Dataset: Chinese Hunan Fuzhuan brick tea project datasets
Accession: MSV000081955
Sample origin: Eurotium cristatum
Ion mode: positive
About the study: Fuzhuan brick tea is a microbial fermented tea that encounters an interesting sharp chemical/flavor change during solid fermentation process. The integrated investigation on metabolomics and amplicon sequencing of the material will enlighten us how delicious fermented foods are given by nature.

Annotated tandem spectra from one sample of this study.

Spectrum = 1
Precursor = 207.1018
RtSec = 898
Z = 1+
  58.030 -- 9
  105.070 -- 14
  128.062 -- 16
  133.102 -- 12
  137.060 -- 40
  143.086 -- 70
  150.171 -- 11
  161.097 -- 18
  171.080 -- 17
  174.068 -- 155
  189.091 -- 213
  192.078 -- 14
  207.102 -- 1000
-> Ion formula C12H15O3+; adduct and structure open.
Peaks: 207.102 precursor; 189.091 C12H13O2+; 174.068 C11H10O2+•; 171.080 C12H11O+; 161.097 C11H13O+; 143.086 C11H11+; 137.060 C8H9O2+; 133.102 C10H13+; 105.070 C8H9+

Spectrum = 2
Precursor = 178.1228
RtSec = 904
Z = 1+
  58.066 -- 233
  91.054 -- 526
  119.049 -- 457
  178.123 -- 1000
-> Ion formula C11H16NO+; adduct and structure open.
Possible structures for C11H16NO [M]+ (probability): (3-formylphenyl)methyl-trimethylazanium, C[N+](C)(C)Cc1cccc(C=O)c1 0.27; (2-formylphenyl)methyl-trimethylazanium, C[N+](C)(C)Cc1ccccc1C=O 0.27; trimethyl(phenacyl)azanium, C[N+](C)(C)CC(=O)c1ccccc1 0.16; (4-formylphenyl)methyl-trimethylazanium, C[N+](C)(C)Cc1ccc(C=O)cc1 0.04; other 0.26
Peaks: 178.123 precursor; 119.049 C8H7O+; 91.054 C7H7+; 58.066 C3H8N+

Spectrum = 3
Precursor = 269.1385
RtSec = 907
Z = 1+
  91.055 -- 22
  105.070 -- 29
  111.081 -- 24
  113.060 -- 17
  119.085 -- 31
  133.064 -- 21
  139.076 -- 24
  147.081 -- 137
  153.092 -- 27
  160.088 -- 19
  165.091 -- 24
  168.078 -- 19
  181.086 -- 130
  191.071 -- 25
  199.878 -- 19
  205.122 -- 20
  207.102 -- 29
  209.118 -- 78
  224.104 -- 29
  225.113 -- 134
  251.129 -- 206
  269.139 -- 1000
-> Ion C14H21O5+, likely [M+H]+ of C14H20O5; structure open.
Possible structures for C14H20O5 [M+H]+ (probability): COc1cc(C(C)=CC(C)(O)C(C)O)oc(=O)c1C 0.17; COc1c(C)c(C=CC(C)(O)C(C)O)oc(=O)c1C (in silico) 0.08; COc1oc(C=CC(C)(O)C(C)O)c(C)c(=O)c1C (in silico) 0.03; other 0.72
Peaks: 269.139 precursor; 251.129 C14H19O4+; 225.113 C12H17O4+; 224.104 C12H16O4+•; 209.118 C12H17O3+; 207.102 C12H15O3+; 205.122 C13H17O2+; 191.071 C11H11O3+; 181.086 C10H13O3+; 165.091 C10H13O2+; 153.092 C9H13O2+; 147.081 C10H11O+; 139.076 C8H11O2+; 133.064 C9H9O+; 119.085 C9H11+; 113.060 C6H9O2+; 111.081 C7H11O+; 105.070 C8H9+; 91.055 C7H7+

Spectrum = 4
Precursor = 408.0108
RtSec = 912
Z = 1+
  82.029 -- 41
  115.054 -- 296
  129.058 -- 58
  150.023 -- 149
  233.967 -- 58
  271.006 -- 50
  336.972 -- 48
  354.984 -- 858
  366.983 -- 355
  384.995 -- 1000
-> Unknown.

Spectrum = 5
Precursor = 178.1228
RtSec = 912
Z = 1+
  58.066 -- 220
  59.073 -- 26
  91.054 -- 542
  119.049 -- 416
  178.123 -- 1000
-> Ion formula C11H16NO+; adduct and structure open.
Possible structures for C11H16NO [M]+ (probability): (3-formylphenyl)methyl-trimethylazanium, C[N+](C)(C)Cc1cccc(C=O)c1 0.27; (2-formylphenyl)methyl-trimethylazanium, C[N+](C)(C)Cc1ccccc1C=O 0.27; trimethyl(phenacyl)azanium, C[N+](C)(C)CC(=O)c1ccccc1 0.16; (4-formylphenyl)methyl-trimethylazanium, C[N+](C)(C)Cc1ccc(C=O)cc1 0.04; other 0.26
Peaks: 178.123 precursor; 119.049 C8H7O+; 91.054 C7H7+; 58.066 C3H8N+

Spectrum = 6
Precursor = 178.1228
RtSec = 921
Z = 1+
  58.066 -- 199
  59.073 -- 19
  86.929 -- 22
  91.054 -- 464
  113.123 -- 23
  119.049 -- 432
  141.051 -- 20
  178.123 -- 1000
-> Ion formula C11H16NO+; adduct and structure open.
Possible structures for C11H16NO [M]+ (probability): (3-formylphenyl)methyl-trimethylazanium, C[N+](C)(C)Cc1cccc(C=O)c1 0.27; (2-formylphenyl)methyl-trimethylazanium, C[N+](C)(C)Cc1ccccc1C=O 0.27; trimethyl(phenacyl)azanium, C[N+](C)(C)CC(=O)c1ccccc1 0.16; (4-formylphenyl)methyl-trimethylazanium, C[N+](C)(C)Cc1ccc(C=O)cc1 0.04; other 0.26
Peaks: 178.123 precursor; 119.049 C8H7O+; 91.054 C7H7+; 58.066 C3H8N+

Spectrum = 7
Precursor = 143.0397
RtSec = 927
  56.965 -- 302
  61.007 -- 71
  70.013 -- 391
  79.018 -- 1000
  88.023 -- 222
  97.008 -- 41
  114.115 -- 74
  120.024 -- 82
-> Unknown.

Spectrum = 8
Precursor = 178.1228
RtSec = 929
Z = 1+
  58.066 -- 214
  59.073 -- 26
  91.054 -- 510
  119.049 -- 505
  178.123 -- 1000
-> Ion formula C11H16NO+; adduct and structure open.
Possible structures for C11H16NO [M]+ (probability): (3-formylphenyl)methyl-trimethylazanium, C[N+](C)(C)Cc1cccc(C=O)c1 0.27; (2-formylphenyl)methyl-trimethylazanium, C[N+](C)(C)Cc1ccccc1C=O 0.27; trimethyl(phenacyl)azanium, C[N+](C)(C)CC(=O)c1ccccc1 0.16; (4-formylphenyl)methyl-trimethylazanium, C[N+](C)(C)Cc1ccc(C=O)cc1 0.04; other 0.26
Peaks: 178.123 precursor; 119.049 C8H7O+; 91.054 C7H7+; 58.066 C3H8N+

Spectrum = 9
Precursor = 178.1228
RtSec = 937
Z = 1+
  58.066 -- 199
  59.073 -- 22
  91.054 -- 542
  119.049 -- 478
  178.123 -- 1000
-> Ion formula C11H16NO+; adduct and structure open.
Possible structures for C11H16NO [M]+ (probability): (3-formylphenyl)methyl-trimethylazanium, C[N+](C)(C)Cc1cccc(C=O)c1 0.27; (2-formylphenyl)methyl-trimethylazanium, C[N+](C)(C)Cc1ccccc1C=O 0.27; trimethyl(phenacyl)azanium, C[N+](C)(C)CC(=O)c1ccccc1 0.16; (4-formylphenyl)methyl-trimethylazanium, C[N+](C)(C)Cc1ccc(C=O)cc1 0.04; other 0.26
Peaks: 178.123 precursor; 119.049 C8H7O+; 91.054 C7H7+; 58.066 C3H8N+

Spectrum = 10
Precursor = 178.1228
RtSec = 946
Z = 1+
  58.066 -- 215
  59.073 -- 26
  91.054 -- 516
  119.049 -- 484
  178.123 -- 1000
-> Ion formula C11H16NO+; adduct and structure open.
Possible structures for C11H16NO [M]+ (probability): (3-formylphenyl)methyl-trimethylazanium, C[N+](C)(C)Cc1cccc(C=O)c1 0.27; (2-formylphenyl)methyl-trimethylazanium, C[N+](C)(C)Cc1ccccc1C=O 0.27; trimethyl(phenacyl)azanium, C[N+](C)(C)CC(=O)c1ccccc1 0.16; (4-formylphenyl)methyl-trimethylazanium, C[N+](C)(C)Cc1ccc(C=O)cc1 0.04; other 0.26
Peaks: 178.123 precursor; 119.049 C8H7O+; 91.054 C7H7+; 58.066 C3H8N+

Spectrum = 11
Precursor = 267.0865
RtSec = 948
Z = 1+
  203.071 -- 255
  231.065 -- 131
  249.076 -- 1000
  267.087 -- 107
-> Ion C13H15O6+, likely [M+H]+ of C13H14O6; structure open.
Peaks: 267.087 precursor; 249.076 C13H13O5+; 231.065 C13H11O4+; 203.071 C12H11O3+

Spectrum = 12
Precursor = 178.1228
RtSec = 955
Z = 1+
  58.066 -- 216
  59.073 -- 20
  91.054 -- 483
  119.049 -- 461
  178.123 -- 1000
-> Ion formula C11H16NO+; adduct and structure open.
Possible structures for C11H16NO [M]+ (probability): (3-formylphenyl)methyl-trimethylazanium, C[N+](C)(C)Cc1cccc(C=O)c1 0.28; (2-formylphenyl)methyl-trimethylazanium, C[N+](C)(C)Cc1ccccc1C=O 0.27; trimethyl(phenacyl)azanium, C[N+](C)(C)CC(=O)c1ccccc1 0.16; (4-formylphenyl)methyl-trimethylazanium, C[N+](C)(C)Cc1ccc(C=O)cc1 0.04; other 0.25
Peaks: 178.123 precursor; 119.049 C8H7O+; 91.054 C7H7+; 58.066 C3H8N+

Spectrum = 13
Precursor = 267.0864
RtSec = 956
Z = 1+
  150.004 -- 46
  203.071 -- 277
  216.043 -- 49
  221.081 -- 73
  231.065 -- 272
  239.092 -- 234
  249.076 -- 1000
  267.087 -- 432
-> Ion C13H15O6+, likely [M+H]+ of C13H14O6; structure open.
Peaks: 267.087 precursor; 249.076 C13H13O5+; 239.092 C12H15O5+; 231.065 C13H11O4+; 221.081 C12H13O4+; 203.071 C12H11O3+

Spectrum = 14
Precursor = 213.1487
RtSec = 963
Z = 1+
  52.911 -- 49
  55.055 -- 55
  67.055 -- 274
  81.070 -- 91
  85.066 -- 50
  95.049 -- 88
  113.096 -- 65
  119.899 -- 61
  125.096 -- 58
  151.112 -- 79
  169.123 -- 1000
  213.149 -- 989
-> Ion formula C12H21O3+; adduct and structure open.
Peaks: 213.149 precursor; 169.123 C10H17O2+; 151.112 C10H15O+; 125.096 C8H13O+; 113.096 C7H13O+; 95.049 C6H7O+; 85.066 C5H9O+; 81.070 C6H9+; 67.055 C5H7+; 55.055 C4H7+

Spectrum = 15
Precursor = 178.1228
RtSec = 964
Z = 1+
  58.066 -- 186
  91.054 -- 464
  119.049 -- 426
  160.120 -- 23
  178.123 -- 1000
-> Ion formula C11H16NO+; adduct and structure open.
Possible structures for C11H16NO [M]+ (probability): (3-formylphenyl)methyl-trimethylazanium, C[N+](C)(C)Cc1cccc(C=O)c1 0.27; (2-formylphenyl)methyl-trimethylazanium, C[N+](C)(C)Cc1ccccc1C=O 0.27; trimethyl(phenacyl)azanium, C[N+](C)(C)CC(=O)c1ccccc1 0.16; (4-formylphenyl)methyl-trimethylazanium, C[N+](C)(C)Cc1ccc(C=O)cc1 0.04; other 0.26
Peaks: 178.123 precursor; 119.049 C8H7O+; 91.054 C7H7+; 58.066 C3H8N+

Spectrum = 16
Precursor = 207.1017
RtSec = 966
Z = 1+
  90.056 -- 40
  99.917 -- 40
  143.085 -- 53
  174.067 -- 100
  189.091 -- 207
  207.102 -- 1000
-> Ion formula C12H15O3+; adduct and structure open.
Peaks: 207.102 precursor; 189.091 C12H13O2+; 174.067 C11H10O2+•; 143.085 C11H11+

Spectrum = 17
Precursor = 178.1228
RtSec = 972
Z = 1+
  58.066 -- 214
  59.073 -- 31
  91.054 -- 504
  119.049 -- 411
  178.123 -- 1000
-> Ion formula C11H16NO+; adduct and structure open.
Possible structures for C11H16NO [M]+ (probability): (3-formylphenyl)methyl-trimethylazanium, C[N+](C)(C)Cc1cccc(C=O)c1 0.27; (2-formylphenyl)methyl-trimethylazanium, C[N+](C)(C)Cc1ccccc1C=O 0.27; trimethyl(phenacyl)azanium, C[N+](C)(C)CC(=O)c1ccccc1 0.16; (4-formylphenyl)methyl-trimethylazanium, C[N+](C)(C)Cc1ccc(C=O)cc1 0.04; other 0.26
Peaks: 178.123 precursor; 119.049 C8H7O+; 91.054 C7H7+; 58.066 C3H8N+

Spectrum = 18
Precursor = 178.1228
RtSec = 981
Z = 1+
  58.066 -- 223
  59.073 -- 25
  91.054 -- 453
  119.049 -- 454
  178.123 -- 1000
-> Ion formula C11H16NO+; adduct and structure open.
Possible structures for C11H16NO [M]+ (probability): (3-formylphenyl)methyl-trimethylazanium, C[N+](C)(C)Cc1cccc(C=O)c1 0.28; (2-formylphenyl)methyl-trimethylazanium, C[N+](C)(C)Cc1ccccc1C=O 0.27; trimethyl(phenacyl)azanium, C[N+](C)(C)CC(=O)c1ccccc1 0.16; (4-formylphenyl)methyl-trimethylazanium, C[N+](C)(C)Cc1ccc(C=O)cc1 0.04; other 0.25
Peaks: 178.123 precursor; 119.049 C8H7O+; 91.054 C7H7+; 58.066 C3H8N+

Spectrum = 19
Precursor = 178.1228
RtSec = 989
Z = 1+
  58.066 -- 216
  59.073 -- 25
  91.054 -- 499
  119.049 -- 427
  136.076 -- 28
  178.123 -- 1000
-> Ion formula C11H16NO+; adduct and structure open.
Possible structures for C11H16NO [M]+ (probability): (3-formylphenyl)methyl-trimethylazanium, C[N+](C)(C)Cc1cccc(C=O)c1 0.27; (2-formylphenyl)methyl-trimethylazanium, C[N+](C)(C)Cc1ccccc1C=O 0.27; trimethyl(phenacyl)azanium, C[N+](C)(C)CC(=O)c1ccccc1 0.16; (4-formylphenyl)methyl-trimethylazanium, C[N+](C)(C)Cc1ccc(C=O)cc1 0.04; other 0.26
Peaks: 178.123 precursor; 136.076 C8H10NO+; 119.049 C8H7O+; 91.054 C7H7+; 58.066 C3H8N+

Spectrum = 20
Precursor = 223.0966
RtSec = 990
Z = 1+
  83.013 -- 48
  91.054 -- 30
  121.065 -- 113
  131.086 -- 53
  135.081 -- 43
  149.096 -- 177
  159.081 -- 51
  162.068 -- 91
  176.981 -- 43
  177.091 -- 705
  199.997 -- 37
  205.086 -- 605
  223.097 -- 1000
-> Ion C12H15O4+, likely [M+H]+ of C12H14O4; structure open.
Peaks: 223.097 precursor; 205.086 C12H13O3+; 177.091 C11H13O2+; 162.068 C10H10O2+•; 159.081 C11H11O+; 149.096 C10H13O+; 135.081 C9H11O+; 131.086 C10H11+; 121.065 C8H9O+; 91.054 C7H7+; 83.013 C4H3O2+

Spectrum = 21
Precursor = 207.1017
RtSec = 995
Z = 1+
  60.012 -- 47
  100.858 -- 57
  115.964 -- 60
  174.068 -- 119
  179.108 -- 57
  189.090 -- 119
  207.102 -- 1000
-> Ion formula C12H15O3+; adduct and structure open.
Possible structures for C12H14O3 [M+H]+ (probability): Cc1cc(C(=O)O)c(O)c2c1CCCC2 0.12; 8-methoxy-3,4-dimethyl-3,4-dihydroisochromen-1-one, COc1cccc2c1C(=O)OC(C)C2C 0.05; 3-(4-methoxy-2,3-dimethylphenyl)prop-2-enoic acid, COc1ccc(C=CC(=O)O)c(C)c1C 0.04; other 0.79
Peaks: 207.102 precursor; 189.090 C12H13O2+; 174.068 C11H10O2+•

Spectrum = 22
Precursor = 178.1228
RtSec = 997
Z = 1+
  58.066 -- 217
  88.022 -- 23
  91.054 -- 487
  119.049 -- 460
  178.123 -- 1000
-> Ion formula C11H16NO+; adduct and structure open.
Possible structures for C11H16NO [M]+ (probability): (3-formylphenyl)methyl-trimethylazanium, C[N+](C)(C)Cc1cccc(C=O)c1 0.27; (2-formylphenyl)methyl-trimethylazanium, C[N+](C)(C)Cc1ccccc1C=O 0.27; trimethyl(phenacyl)azanium, C[N+](C)(C)CC(=O)c1ccccc1 0.16; (4-formylphenyl)methyl-trimethylazanium, C[N+](C)(C)Cc1ccc(C=O)cc1 0.04; other 0.26
Peaks: 178.123 precursor; 119.049 C8H7O+; 91.054 C7H7+; 58.066 C3H8N+

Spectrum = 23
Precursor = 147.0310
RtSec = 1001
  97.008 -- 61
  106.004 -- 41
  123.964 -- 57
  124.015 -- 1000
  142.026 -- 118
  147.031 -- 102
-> No confident match or formula.

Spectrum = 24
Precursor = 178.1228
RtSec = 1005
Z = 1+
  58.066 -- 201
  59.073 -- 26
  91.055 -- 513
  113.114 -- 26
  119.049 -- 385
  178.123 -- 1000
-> Ion formula C11H16NO+; adduct and structure open.
Possible structures for C11H16NO [M]+ (probability): (3-formylphenyl)methyl-trimethylazanium, C[N+](C)(C)Cc1cccc(C=O)c1 0.27; (2-formylphenyl)methyl-trimethylazanium, C[N+](C)(C)Cc1ccccc1C=O 0.27; trimethyl(phenacyl)azanium, C[N+](C)(C)CC(=O)c1ccccc1 0.16; (4-formylphenyl)methyl-trimethylazanium, C[N+](C)(C)Cc1ccc(C=O)cc1 0.04; other 0.26
Peaks: 178.123 precursor; 119.049 C8H7O+; 91.055 C7H7+; 58.066 C3H8N+

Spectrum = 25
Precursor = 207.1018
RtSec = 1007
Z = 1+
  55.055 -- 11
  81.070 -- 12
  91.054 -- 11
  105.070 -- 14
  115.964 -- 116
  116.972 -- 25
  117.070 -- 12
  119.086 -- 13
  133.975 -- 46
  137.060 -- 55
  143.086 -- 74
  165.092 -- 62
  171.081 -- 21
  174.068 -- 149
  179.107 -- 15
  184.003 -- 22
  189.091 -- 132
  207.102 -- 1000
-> Ion formula C12H15O3+; adduct and structure open.
Peaks: 207.102 precursor; 189.091 C12H13O2+; 179.107 C11H15O2+; 174.068 C11H10O2+•; 171.081 C12H11O+; 165.092 C10H13O2+; 143.086 C11H11+; 137.060 C8H9O2+; 119.086 C9H11+; 117.070 C9H9+; 105.070 C8H9+; 91.054 C7H7+; 81.070 C6H9+; 55.055 C4H7+
